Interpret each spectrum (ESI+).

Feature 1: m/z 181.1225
55.0551 9.1 C4H7+ (loss of C7H10O2) / 57.0707 11.2 C4H9+ (loss of C7H8O2)
67.0549 6.3 C5H7+ (loss of C6H10O2) / 81.0706 8.2 C6H9+ (loss of C5H8O2)
83.0497 11.2 C5H7O+ (loss of C6H10O) / 84.9603 45.5
93.0705 12.0 C7H9+ (loss of C4H8O2) / 95.0859 12.0 C7H11+ (loss of C4H6O2)
97.0651 6.3 C6H9O+ (loss of C5H8O) / 107.0859 21.9 C8H11+ (loss of C3H6O2)
111.0443 100.0 C6H7O2+ (loss of C5H10) / 111.9687 9.4
116.9723 10.4 / 121.1012 9.3 C9H13+ (loss of C2H4O2)
125.0598 30.6 C7H9O2+ (loss of C4H8) / 135.0804 17.6 C9H11O+ (loss of C2H6O)
135.1168 27.6 C10H15+ (loss of CH2O2) / 145.1011 19.8 C11H13+ (loss of 2 H2O)
152.9519 8.3 / 162.9736 7.0
163.1116 27.1 C11H15O+ (loss of H2O) / 181.1221 59.9 precursor
ID: Composition C11H17O2+; not identified further. Estimated probability 1.00. Observed at 179 s.

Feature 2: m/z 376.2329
55.0550 80.4 C4H7+ / 57.0343 33.4 C3H5O+
67.0550 100.0 C5H7+ / 69.0341 45.3 C4H5O+
69.0706 89.5 C5H9+ / 79.0548 66.1 C6H7+
81.0341 51.4 C5H5O+ / 81.0704 61.4 C6H9+
83.0496 32.3 C5H7O+ / 83.0862 51.4 C6H11+
91.0545 44.8 C7H7+ / 93.0701 36.0 C7H9+
95.0494 70.0 C6H7O+ / 97.0287 29.8
97.0651 68.2 C6H9O+ / 97.1015 67.0 C7H13+
105.0699 23.5 C8H9+ / 107.0858 27.7 C8H11+
109.0649 26.5 C7H9O+ / 109.1015 31.3 C8H13+
119.0855 33.4 C9H11+ / 125.0960 42.1 C8H13O+
ID: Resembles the [M+NH4]+ spectrum of Bonactin (CCC(O)CC1CCC(C(C)C(=O)OC(C)CC2CCC(C(C)C(=O)O)O2)O1, m/z 418.2799); the precursor differs by -C3H6. Formula C18H30O7, [M+NH4]+. The link is tentative. Observed at 179 s.

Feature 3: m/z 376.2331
55.0551 81.7 C4H7+ / 57.0343 32.7 C3H5O+
67.0550 100.0 C5H7+ / 69.0343 39.6 C4H5O+
69.0707 69.5 C5H9+ / 79.0549 79.2 C6H7+
81.0341 55.3 C5H5O+ / 81.0705 65.2 C6H9+
83.0499 32.5 C5H7O+ / 83.0861 61.8 C6H11+
91.0547 41.3 C7H7+ / 93.0702 45.3 C7H9+
95.0496 84.4 C6H7O+ / 97.0288 25.9
97.0652 80.5 C6H9O+ / 97.1015 80.7 C7H13+
105.0701 26.0 C8H9+ / 107.0857 40.0 C8H11+
109.0651 30.4 C7H9O+ / 109.1013 40.9 C8H13+
119.0856 26.1 C9H11+ / 125.0961 56.0 C8H13O+
ID: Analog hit: Bonactin | CCC(O)CC1CCC(C(C)C(=O)OC(C)CC2CCC(C(C)C(=O)O)O2)O1 | [M+NH4]+ | delta -42.0470 | -C3H6. That gives C18H30O7 ([M+NH4]+). The scaffold is a hypothesis. Observed at 177 s.

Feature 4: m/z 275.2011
67.0551 6.9 C5H7+ / 69.0706 6.1 C5H9+
79.0549 3.1 C6H7+ (loss of C12H20O2) / 81.0705 8.3 C6H9+ (loss of C12H18O2)
91.0551 14.6 C7H7+ (loss of C11H20O2) / 93.0705 5.5 C7H9+ (loss of C11H18O2)
95.0861 7.2 C7H11+ (loss of C11H16O2) / 105.0705 27.1 C8H9+ (loss of C10H18O2)
107.0860 8.4 C8H11+ (loss of C10H16O2) / 117.0702 2.9 C9H9+ (loss of C9H18O2)
119.0860 23.9 C9H11+ (loss of C9H16O2) / 131.0857 9.0 C10H11+ (loss of C8H16O2)
133.1015 27.3 C10H13+ (loss of C8H14O2) / 145.1013 14.1 C11H13+ (loss of C7H14O2)
147.1171 24.3 C11H15+ (loss of C7H12O2) / 159.1168 9.8 C12H15+ (loss of C6H12O2)
161.1324 7.3 C12H17+ (loss of C6H10O2) / 185.1330 2.9 C14H17+ (loss of C4H10O2)
203.1431 3.1 C14H19O+ (loss of C4H8O) / 239.1802 3.1 C18H23+ (loss of 2 H2O)
257.1903 10.9 C18H25O+ (loss of H2O) / 275.2008 100.0 precursor
ID: Composition C18H27O2+; not identified further. Class: Fatty Acyls. Estimated probability 1.00. Observed at 176 s.

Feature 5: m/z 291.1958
67.0549 15.9 C5H7+ / 81.0705 29.3 C6H9+
93.0704 16.6 C7H9+ (loss of C11H18O3) / 105.0704 17.5 C8H9+ (loss of C10H18O3)
107.0860 16.8 C8H11+ (loss of C10H16O3) / 109.0653 33.5 C7H9O+ (loss of C11H18O2)
111.0809 16.8 C7H11O+ (loss of C11H16O2) / 117.0703 17.0 C9H9+ (loss of C9H18O3)
119.0858 24.6 C9H11+ (loss of C9H16O3) / 131.0859 25.8 C10H11+ (loss of C8H16O3)
133.1013 17.0 C10H13+ (loss of C8H14O3) / 135.0804 20.2 C9H11O+ (loss of C9H16O2)
145.1014 27.3 C11H13+ (loss of C7H14O3) / 151.0754 41.7 C9H11O2+ (loss of C9H16O)
157.1014 18.2 C12H13+ (loss of C6H14O3) / 189.1280 17.7 C13H17O+ (loss of C5H10O2)
207.1380 47.3 C13H19O2+ (loss of C5H8O) / 215.0892 18.4
233.1544 20.0 C15H21O2+ (loss of C3H6O) / 257.1361 34.1
273.1848 63.4 C18H25O2+ (loss of H2O) / 291.1953 100.0 precursor
ID: Composition C18H27O3+; not identified further. Estimated probability 1.00. Observed at 175 s.

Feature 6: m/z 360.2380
55.0551 40.3 C4H7+ / 67.0550 95.9 C5H7+
69.0344 40.0 C4H5O+ / 69.0707 78.2 C5H9+
79.0549 77.2 C6H7+ / 81.0341 36.1 C5H5O+
81.0705 100.0 C6H9+ / 85.0653 34.8 C5H9O+
91.0547 60.3 C7H7+ / 93.0704 80.1 C7H9+
95.0498 47.6 C6H7O+ / 95.0860 57.5 C7H11+
97.0653 71.5 C6H9O+ / 105.0703 40.7 C8H9+
107.0857 52.1 C8H11+ / 109.1016 53.5 C8H13+
119.0858 63.2 C9H11+ / 121.1014 42.5 C9H13+
131.0855 32.8 C10H11+ / 137.0960 69.2 C9H13O+
273.1866 33.0 / 291.1945 37.1
ID: C18H34NO6+; most likely C18H30O6 as [M+NH4]+. No structure assigned. Estimated probability 0.97. Observed at 172 s.

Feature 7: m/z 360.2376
67.0552 91.1 C5H7+ / 69.0345 39.8 C4H5O+
69.0708 68.4 C5H9+ / 79.0551 83.2 C6H7+
81.0344 32.0 C5H5O+ / 81.0707 100.0 C6H9+
91.0549 67.7 C7H7+ / 93.0706 71.0 C7H9+
95.0499 42.6 C6H7O+ / 95.0863 50.7 C7H11+
97.0654 91.3 C6H9O+ / 105.0705 35.0 C8H9+
107.0859 55.3 C8H11+ / 109.0654 34.1 C7H9O+
109.1017 66.5 C8H13+ / 117.0701 30.1 C9H9+
119.0859 45.8 C9H11+ / 121.1015 34.5 C9H13+
137.0963 43.1 C9H13O+ / 173.1173 54.7 C9H17O3+ (loss of C9H17NO3)
273.1850 39.2 / 291.1960 37.2
ID: C18H34NO6+; most likely C18H30O6 as [M+NH4]+. No structure assigned. Estimated probability 0.97. Observed at 169 s.

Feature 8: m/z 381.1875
67.0551 2.2 C5H7+ / 82.0033 2.0
93.0316 2.5 C4H6NaO+ / 95.0109 2.9 C3H4NaO2+
95.0499 1.8 C6H7O+ / 107.0108 9.8 C4H4NaO2+
137.0573 2.4 C6H10NaO2+ / 151.0364 3.1 C6H8NaO3+
163.1100 1.9 C9H16NaO+ / 165.0531 2.9 C7H10NaO3+
166.0964 3.5 / 191.1041 2.4 C10H16NaO2+ (loss of C8H14O5)
194.1282 1.9 / 197.9521 1.9
207.0995 42.7 C10H16NaO3+ (loss of C8H14O4) / 221.1153 14.1 C11H18NaO3+ (loss of C7H12O4)
233.1162 2.0 C12H18NaO3+ (loss of C6H12O4) / 249.1098 2.9 C12H18NaO4+ (loss of C6H12O3)
251.1255 17.0 C12H20NaO4+ (loss of C6H10O3) / 335.1473 7.4 C16H24NaO6+ (loss of C2H6O)
363.2194 3.2 / 381.1889 100.0 precursor
ID: C18H30NaO7+; most likely C18H30O7 as [M+Na]+. No structure assigned. Estimated probability 0.91. Observed at 180 s.

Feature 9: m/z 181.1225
55.0552 11.8 C4H7+ (loss of C7H10O2) / 56.9658 8.5
57.0708 13.4 C4H9+ (loss of C7H8O2) / 67.0551 6.8 C5H7+ (loss of C6H10O2)
79.0550 6.4 C6H7+ (loss of C5H10O2) / 81.0707 7.0 C6H9+ (loss of C5H8O2)
83.0498 9.9 C5H7O+ (loss of C6H10O) / 84.9604 28.3
85.0655 5.9 C5H9O+ (loss of C6H8O) / 93.0705 14.9 C7H9+ (loss of C4H8O2)
95.0861 12.0 C7H11+ (loss of C4H6O2) / 107.0860 25.9 C8H11+ (loss of C3H6O2)
109.0652 5.3 C7H9O+ (loss of C4H8O) / 111.0444 100.0 C6H7O2+ (loss of C5H10)
121.0650 5.0 C8H9O+ (loss of C3H8O) / 121.1015 5.9 C9H13+ (loss of C2H4O2)
125.0600 28.9 C7H9O2+ (loss of C4H8) / 135.0806 17.3 C9H11O+ (loss of C2H6O)
135.1169 27.0 C10H15+ (loss of CH2O2) / 145.1012 16.7 C11H13+ (loss of 2 H2O)
163.1118 21.0 C11H15O+ (loss of H2O) / 181.1223 39.3 precursor
ID: Composition C11H17O2+; not identified further. Estimated probability 1.00. Observed at 176 s.

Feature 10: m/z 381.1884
56.9656 2.8 / 65.9761 2.1
82.0030 9.9 / 87.9932 2.3
93.0318 2.9 C4H6NaO+ / 95.0104 2.9 C3H4NaO2+
107.0105 19.7 C4H4NaO2+ / 109.1016 2.6 C8H13+
115.9765 2.5 / 137.0571 3.9 C6H10NaO2+
151.0368 3.5 C6H8NaO3+ / 166.0964 3.4
173.9699 2.9 / 191.1045 5.8 C10H16NaO2+ (loss of C8H14O5)
195.0991 3.6 C9H16NaO3+ (loss of C9H14O4) / 207.0992 33.7 C10H16NaO3+ (loss of C8H14O4)
221.1139 22.4 C11H18NaO3+ (loss of C7H12O4) / 233.1144 3.9 C12H18NaO3+ (loss of C6H12O4)
250.1193 3.1 / 251.1249 31.9 C12H20NaO4+ (loss of C6H10O3)
335.1461 12.2 C16H24NaO6+ (loss of C2H6O) / 381.1880 100.0 precursor
ID: C18H30NaO7+; most likely C18H30O7 as [M+Na]+. No structure assigned. Estimated probability 0.91. Observed at 177 s.

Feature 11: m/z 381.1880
81.0704 2.3 C6H9+ / 82.0031 8.3
93.0315 4.3 C4H6NaO+ / 95.0117 1.8
107.0109 13.7 C4H4NaO2+ / 109.1014 1.8
122.0336 2.4 / 131.9717 1.8
137.0575 3.8 C6H10NaO2+ / 166.0970 3.6
176.1152 1.9 / 195.0995 10.7 C9H16NaO3+ (loss of C9H14O4)
202.2191 1.8 / 207.0994 45.8 C10H16NaO3+ (loss of C8H14O4)
209.0794 6.8 C9H14NaO4+ (loss of C9H16O3) / 221.0794 2.6 C10H14NaO4+ (loss of C8H16O3)
221.1145 13.2 C11H18NaO3+ (loss of C7H12O4) / 233.1153 2.4 C12H18NaO3+ (loss of C6H12O4)
251.1257 27.4 C12H20NaO4+ (loss of C6H10O3) / 267.1207 10.5 C12H20NaO5+ (loss of C6H10O2)
335.1477 3.4 C16H24NaO6+ (loss of C2H6O) / 381.1886 100.0 precursor
ID: C18H30NaO7+; most likely C18H30O7 as [M+Na]+. No structure assigned. Estimated probability 0.91. Observed at 174 s.

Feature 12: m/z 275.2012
55.0551 5.8 C4H7+ / 67.0552 9.8 C5H7+
69.0708 7.1 C5H9+ / 79.0550 8.6 C6H7+ (loss of C12H20O2)
81.0706 16.0 C6H9+ (loss of C12H18O2) / 83.0862 5.1 C6H11+ (loss of C12H16O2)
91.0548 23.4 C7H7+ (loss of C11H20O2) / 93.0706 10.2 C7H9+ (loss of C11H18O2)
95.0862 9.3 C7H11+ (loss of C11H16O2) / 105.0704 42.4 C8H9+ (loss of C10H18O2)
107.0861 9.6 C8H11+ (loss of C10H16O2) / 109.1015 5.2 C8H13+ (loss of C10H14O2)
119.0859 27.6 C9H11+ (loss of C9H16O2) / 131.0857 11.2 C10H11+ (loss of C8H16O2)
133.1014 42.3 C10H13+ (loss of C8H14O2) / 145.1013 16.3 C11H13+ (loss of C7H14O2)
147.1169 22.7 C11H15+ (loss of C7H12O2) / 159.1169 13.4 C12H15+ (loss of C6H12O2)
161.1323 6.6 C12H17+ (loss of C6H10O2) / 239.1800 5.7 C18H23+ (loss of 2 H2O)
257.1906 11.8 C18H25O+ (loss of H2O) / 275.2007 100.0 precursor
ID: Composition C18H27O2+; not identified further. Class: Fatty Acyls. Estimated probability 1.00. Observed at 178 s.

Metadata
Species: Plumeria rubra
Mass spectrometer: Q Exactive
Study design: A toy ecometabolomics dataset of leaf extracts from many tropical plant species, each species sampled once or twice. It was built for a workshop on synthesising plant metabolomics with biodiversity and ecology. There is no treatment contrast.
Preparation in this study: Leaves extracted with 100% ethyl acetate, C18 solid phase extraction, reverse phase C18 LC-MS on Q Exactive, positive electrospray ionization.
Extract: ethyl acetate (100%)
Method: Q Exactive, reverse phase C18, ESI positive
Material: leaves
Data set: sdiv ecometabolomics toydataset
